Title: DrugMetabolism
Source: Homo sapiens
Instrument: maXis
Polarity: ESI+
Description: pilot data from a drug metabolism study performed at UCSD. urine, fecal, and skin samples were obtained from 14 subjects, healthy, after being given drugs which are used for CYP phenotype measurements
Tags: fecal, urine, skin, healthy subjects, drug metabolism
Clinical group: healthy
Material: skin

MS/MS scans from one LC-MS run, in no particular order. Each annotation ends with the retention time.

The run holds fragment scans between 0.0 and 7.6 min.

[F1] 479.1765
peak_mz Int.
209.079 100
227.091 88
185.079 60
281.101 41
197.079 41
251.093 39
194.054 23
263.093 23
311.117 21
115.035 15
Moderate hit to Kelampayoside A, COc1cc(OC2OC(COC3OCC(O)(CO)C3O)C(O)C(O)C2O)cc(OC)c1OC; C20H30O13 as [M+H]+. The formula is firmer than the structure. Retention time: 137 s.
Peaks: 281.101 C14H17O6+ loss of C6H14O7; 251.093 C13H15O5+; 227.091 C11H15O5+; 209.079 C11H13O4+; 197.079 C10H13O4+; 185.079 C9H13O4+

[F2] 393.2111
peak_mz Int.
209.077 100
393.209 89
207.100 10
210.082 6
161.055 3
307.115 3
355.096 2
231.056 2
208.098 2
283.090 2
Ion formula C16H34NaO9+; adduct and structure open. This ion alone may not settle the call. Retention time: 144 s.

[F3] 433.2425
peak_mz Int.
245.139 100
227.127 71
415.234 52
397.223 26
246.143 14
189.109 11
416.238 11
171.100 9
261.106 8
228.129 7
Ion formula probably C21H37O9+. Retention time: 207 s.
Peaks: 415.234 C21H35O8+ loss of H2O; 397.223 C21H33O7+ loss of 2 H2O; 245.139 C12H21O5+ loss of C9H16O4; 227.127 C12H19O4+; 171.100 C9H15O3+

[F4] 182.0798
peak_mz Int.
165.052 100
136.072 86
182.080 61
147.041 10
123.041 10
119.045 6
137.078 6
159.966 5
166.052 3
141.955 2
[M+H]+ of Tyrosine (C9H11NO3); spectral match. NC(Cc1ccc(O)cc1)C(=O)O. Class: Organic acids and derivatives > Carboxylic acids and derivatives. Retention time: 21 s.
Peaks: 182.080 precursor; 165.052 C9H9O3+ loss of NH3

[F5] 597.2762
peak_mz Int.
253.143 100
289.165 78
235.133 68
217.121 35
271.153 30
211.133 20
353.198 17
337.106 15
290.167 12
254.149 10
C26H45O15+; most likely C26H44O15 as [M+H]+. No structure assigned. Retention time: 154 s.
Peaks: 353.198 C19H29O6+; 289.165 C14H25O6+; 271.153 C14H23O5+; 253.143 C14H21O4+; 235.133 C14H19O3+; 217.121 C14H17O2+; 211.133 C12H19O3+

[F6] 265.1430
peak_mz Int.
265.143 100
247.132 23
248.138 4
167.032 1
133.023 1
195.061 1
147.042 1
Ion formula C15H21O4+; adduct and structure open. Retention time: 257 s.
Peaks: 265.143 precursor; 247.132 C15H19O3+ loss of H2O

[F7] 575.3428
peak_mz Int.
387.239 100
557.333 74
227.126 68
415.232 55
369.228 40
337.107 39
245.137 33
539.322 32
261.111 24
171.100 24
C29H51O11+; most likely C29H50O11 as [M+H]+. No structure assigned. Likely class: Glycerolipids. Retention time: 236 s.
Peaks: 557.333 C29H49O10+ loss of H2O; 539.322 C29H47O9+ loss of 2 H2O; 415.232 C21H35O8+ loss of C8H16O3; 387.239 C20H35O7+ loss of C9H16O4; 369.228 C20H33O6+; 261.111 C15H17O4+; 245.137 C12H21O5+; 227.126 C12H19O4+; 171.100 C9H15O3+

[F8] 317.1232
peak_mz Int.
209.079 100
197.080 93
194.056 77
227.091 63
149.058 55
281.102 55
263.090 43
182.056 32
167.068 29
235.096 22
Ion formula C14H21O8+; adduct and structure open. Possibly formed in the source. Retention time: 136 s.
Peaks: 281.102 C14H17O6+ loss of 2 H2O; 263.090 C14H15O5+ loss of 3 H2O; 235.096 C13H15O4+ loss of CH6O4; 227.091 C11H15O5+ loss of C3H6O3; 209.079 C11H13O4+ loss of C3H8O4; 197.080 C10H13O4+ loss of C4H8O4; 167.068 C9H11O3+ loss of C5H10O5; 149.058 C9H9O2+ loss of C5H12O6
